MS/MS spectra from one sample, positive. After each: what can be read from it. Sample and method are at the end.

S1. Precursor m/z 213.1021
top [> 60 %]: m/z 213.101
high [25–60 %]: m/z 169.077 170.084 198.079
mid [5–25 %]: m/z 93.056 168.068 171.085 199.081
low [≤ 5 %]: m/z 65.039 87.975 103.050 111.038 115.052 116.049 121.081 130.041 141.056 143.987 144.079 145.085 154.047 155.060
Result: [M+H]+ of C13H12N2O. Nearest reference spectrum Harmine, COc1ccc2c(c1)[nH]c1c(C)nccc12; the fit is partial, so an isomer is as likely. Compound class: Alkaloids and derivatives > Harmala alkaloids. RT = 1476 s.
Annotated peaks: 213.101 precursor; 198.079 C12H10N2O+•; 170.084 C11H10N2+•; 169.077 C11H9N2+ (C2H4O lost); 168.068 C11H8N2+•; 155.060 C10H7N2+ (C3H6O lost); 93.056 C6H7N+•

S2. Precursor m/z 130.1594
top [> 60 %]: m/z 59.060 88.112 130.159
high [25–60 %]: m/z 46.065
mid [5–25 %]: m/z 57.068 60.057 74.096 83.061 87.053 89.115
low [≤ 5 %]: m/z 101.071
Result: The ion is C8H20N+. Likely class: Organonitrogen compounds. Estimated probability 0.99. RT = 1476 s.
Annotated peaks: 130.159 precursor; 88.112 C5H14N+ (C3H6 lost); 74.096 C4H12N+ (C4H8 lost); 46.065 C2H8N+ (C6H12 lost)

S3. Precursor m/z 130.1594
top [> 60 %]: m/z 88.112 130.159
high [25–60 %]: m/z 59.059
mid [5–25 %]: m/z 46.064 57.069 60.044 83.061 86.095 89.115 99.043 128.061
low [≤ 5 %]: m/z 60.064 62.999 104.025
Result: The ion is C8H20N+. Estimated probability 0.99. RT = 1477 s.
Annotated peaks: 130.159 precursor; 88.112 C5H14N+ (C3H6 lost); 46.064 C2H8N+ (C6H12 lost)

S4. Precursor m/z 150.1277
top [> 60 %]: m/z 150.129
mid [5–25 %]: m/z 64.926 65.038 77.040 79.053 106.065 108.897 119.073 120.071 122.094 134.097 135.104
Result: The ion is C10H16N+. Estimated probability 0.99. RT = 1481 s.
Annotated peaks: 150.129 precursor; 135.104 C9H13N+•; 134.097 C9H12N+ (CH4 lost); 106.065 C7H8N+ (C3H8 lost); 65.038 C5H5+ (C5H11N lost)

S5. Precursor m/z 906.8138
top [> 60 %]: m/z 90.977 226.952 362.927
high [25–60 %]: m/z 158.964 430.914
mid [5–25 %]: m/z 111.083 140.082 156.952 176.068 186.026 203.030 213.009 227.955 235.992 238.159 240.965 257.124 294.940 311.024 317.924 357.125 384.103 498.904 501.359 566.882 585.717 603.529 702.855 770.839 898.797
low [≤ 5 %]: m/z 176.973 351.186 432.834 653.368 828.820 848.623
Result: Not annotated. RT = 1484 s

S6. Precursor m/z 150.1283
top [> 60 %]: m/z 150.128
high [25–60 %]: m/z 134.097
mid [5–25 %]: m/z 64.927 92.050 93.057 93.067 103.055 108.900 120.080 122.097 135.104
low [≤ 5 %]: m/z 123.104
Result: The ion is C10H16N+. Estimated probability 0.99. RT = 1486 s.
Annotated peaks: 150.128 precursor; 135.104 C9H13N+•; 134.097 C9H12N+ (CH4 lost); 122.097 C8H12N+ (C2H4 lost); 120.080 C8H10N+ (C2H6 lost); 93.057 C6H7N+•; 92.050 C6H6N+ (C4H10 lost)

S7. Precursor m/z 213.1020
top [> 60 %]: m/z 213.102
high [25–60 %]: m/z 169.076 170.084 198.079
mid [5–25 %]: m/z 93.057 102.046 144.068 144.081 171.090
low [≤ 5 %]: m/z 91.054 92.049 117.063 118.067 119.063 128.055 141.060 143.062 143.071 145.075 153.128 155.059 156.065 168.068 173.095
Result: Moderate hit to Harmine, COc1ccc2c(c1)[nH]c1c(C)nccc12; C13H12N2O as [M+H]+. The formula is firmer than the structure. RT = 1489 s.
Annotated peaks: 213.102 precursor; 198.079 C12H10N2O+•; 170.084 C11H10N2+•; 169.076 C11H9N2+ (C2H4O lost); 144.081 C10H10N+ (C3H3NO lost); 93.057 C6H7N+•

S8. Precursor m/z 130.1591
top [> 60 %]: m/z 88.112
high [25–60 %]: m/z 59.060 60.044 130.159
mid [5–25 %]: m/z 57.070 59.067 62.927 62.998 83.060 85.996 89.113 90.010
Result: The ion is C8H20N+. Estimated probability 0.99. RT = 1490 s.
Annotated peaks: 130.159 precursor; 88.112 C5H14N+ (C3H6 lost); 57.070 C4H9+ (C4H11N lost)

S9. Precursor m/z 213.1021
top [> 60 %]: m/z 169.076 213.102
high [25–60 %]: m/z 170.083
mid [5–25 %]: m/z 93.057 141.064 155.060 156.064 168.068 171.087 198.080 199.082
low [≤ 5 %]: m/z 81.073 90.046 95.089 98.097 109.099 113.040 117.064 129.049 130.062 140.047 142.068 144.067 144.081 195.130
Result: [M+H]+ of C13H12N2O. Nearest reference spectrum Harmine, COc1ccc2c(c1)[nH]c1c(C)nccc12; the fit is partial, so an isomer is as likely. Class: Harmala alkaloids. RT = 1490 s.
Annotated peaks: 213.102 precursor; 198.080 C12H10N2O+•; 170.083 C11H10N2+•; 169.076 C11H9N2+ (C2H4O lost); 168.068 C11H8N2+•; 155.060 C10H7N2+ (C3H6O lost); 144.081 C10H10N+ (C3H3NO lost)

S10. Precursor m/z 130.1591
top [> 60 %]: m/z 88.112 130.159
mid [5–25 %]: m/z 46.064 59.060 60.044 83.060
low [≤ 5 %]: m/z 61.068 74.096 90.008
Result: The ion is C8H20N+. Likely class: Organonitrogen compounds. Estimated probability 0.99. RT = 1490 s.
Annotated peaks: 130.159 precursor; 88.112 C5H14N+ (C3H6 lost); 74.096 C4H12N+ (C4H8 lost)

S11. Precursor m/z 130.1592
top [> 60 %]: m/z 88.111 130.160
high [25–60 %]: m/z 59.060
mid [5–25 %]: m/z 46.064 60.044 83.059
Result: The ion is C8H20N+. Likely class: Organonitrogen compounds. Estimated probability 0.99. RT = 1491 s.
Annotated peaks: 130.160 precursor; 88.111 C5H14N+ (C3H6 lost)

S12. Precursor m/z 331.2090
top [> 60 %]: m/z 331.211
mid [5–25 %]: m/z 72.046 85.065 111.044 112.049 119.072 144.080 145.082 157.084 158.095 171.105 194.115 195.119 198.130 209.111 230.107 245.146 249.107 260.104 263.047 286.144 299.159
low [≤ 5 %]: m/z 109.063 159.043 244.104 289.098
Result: Unknown. RT = 1492 s

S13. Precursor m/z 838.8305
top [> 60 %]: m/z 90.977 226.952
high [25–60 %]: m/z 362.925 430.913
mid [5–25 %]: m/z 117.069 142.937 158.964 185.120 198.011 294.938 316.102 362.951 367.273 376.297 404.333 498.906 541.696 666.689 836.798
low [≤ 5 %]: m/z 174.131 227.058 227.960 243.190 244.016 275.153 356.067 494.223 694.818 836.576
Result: No annotation. RT = 1495 s

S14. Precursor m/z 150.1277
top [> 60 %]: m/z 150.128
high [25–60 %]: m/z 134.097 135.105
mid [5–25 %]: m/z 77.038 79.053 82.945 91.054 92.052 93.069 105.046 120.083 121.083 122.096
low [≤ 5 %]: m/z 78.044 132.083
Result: The ion is C10H16N+. Estimated probability 0.99. RT = 1496 s.
Annotated peaks: 150.128 precursor; 135.105 C9H13N+•; 134.097 C9H12N+ (CH4 lost); 122.096 C8H12N+ (C2H4 lost); 91.054 C7H7+ (C3H9N lost); 79.053 C6H7+ (C4H9N lost); 77.038 C6H5+ (C4H11N lost)

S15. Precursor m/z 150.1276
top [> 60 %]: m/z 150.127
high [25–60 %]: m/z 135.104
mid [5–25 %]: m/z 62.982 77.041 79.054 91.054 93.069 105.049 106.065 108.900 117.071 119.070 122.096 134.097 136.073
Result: The ion is C10H16N+. Estimated probability 1.00. RT = 1499 s.
Annotated peaks: 150.127 precursor; 135.104 C9H13N+•; 134.097 C9H12N+ (CH4 lost); 122.096 C8H12N+ (C2H4 lost); 106.065 C7H8N+ (C3H8 lost); 91.054 C7H7+ (C3H9N lost); 79.054 C6H7+ (C4H9N lost)

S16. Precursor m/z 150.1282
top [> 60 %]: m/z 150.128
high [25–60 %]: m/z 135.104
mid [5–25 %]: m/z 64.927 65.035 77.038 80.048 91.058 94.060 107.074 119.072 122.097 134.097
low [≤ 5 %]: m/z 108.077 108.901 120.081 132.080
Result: The ion is C10H16N+. Estimated probability 0.99. RT = 1501 s.
Annotated peaks: 150.128 precursor; 135.104 C9H13N+•; 134.097 C9H12N+ (CH4 lost); 122.097 C8H12N+ (C2H4 lost); 120.081 C8H10N+ (C2H6 lost); 77.038 C6H5+ (C4H11N lost)

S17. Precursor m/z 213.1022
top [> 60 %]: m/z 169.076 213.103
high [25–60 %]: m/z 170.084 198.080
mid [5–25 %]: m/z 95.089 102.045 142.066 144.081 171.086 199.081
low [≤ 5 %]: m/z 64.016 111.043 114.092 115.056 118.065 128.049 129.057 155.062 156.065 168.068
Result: [M+H]+ of C13H12N2O. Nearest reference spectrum Harmine, c1cc2c(cc1OC)[nH]c1c(C)nccc12; the fit is partial, so an isomer is as likely. RT = 1502 s.
Annotated peaks: 213.103 precursor; 198.080 C12H10N2O+•; 170.084 C11H10N2+•; 169.076 C11H9N2+ (C2H4O lost); 144.081 C10H10N+ (C3H3NO lost); 142.066 C10H8N+ (C3H5NO lost); 128.049 C9H6N+ (C4H7NO lost); 118.065 C8H8N+ (C5H5NO lost)

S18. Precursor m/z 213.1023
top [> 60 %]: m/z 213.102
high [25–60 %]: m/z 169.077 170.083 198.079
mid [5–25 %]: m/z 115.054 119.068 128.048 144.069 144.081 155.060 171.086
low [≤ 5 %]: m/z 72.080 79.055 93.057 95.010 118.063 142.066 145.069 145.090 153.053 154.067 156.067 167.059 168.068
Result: Tentative: Harmine (C13H12N2O, [M+H]+), COc1ccc2c(c1)[nH]c1c(C)nccc12, or a close isomer. RT = 1504 s.
Annotated peaks: 213.102 precursor; 198.079 C12H10N2O+•; 170.083 C11H10N2+•; 169.077 C11H9N2+ (C2H4O lost); 155.060 C10H7N2+ (C3H6O lost); 144.081 C10H10N+ (C3H3NO lost); 142.066 C10H8N+ (C3H5NO lost); 115.054 C9H7+ (C4H6N2O lost)

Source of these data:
Organism or sample type: Pseudomonas aeruginosa
Instrument: timsTOF Pro
Strain: isolate F1764
Medium: LB medium
Time: grown to OD600 about 2
Extract: methanol
Method: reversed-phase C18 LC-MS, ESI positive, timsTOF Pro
Material: bacterial cell pellet
Title: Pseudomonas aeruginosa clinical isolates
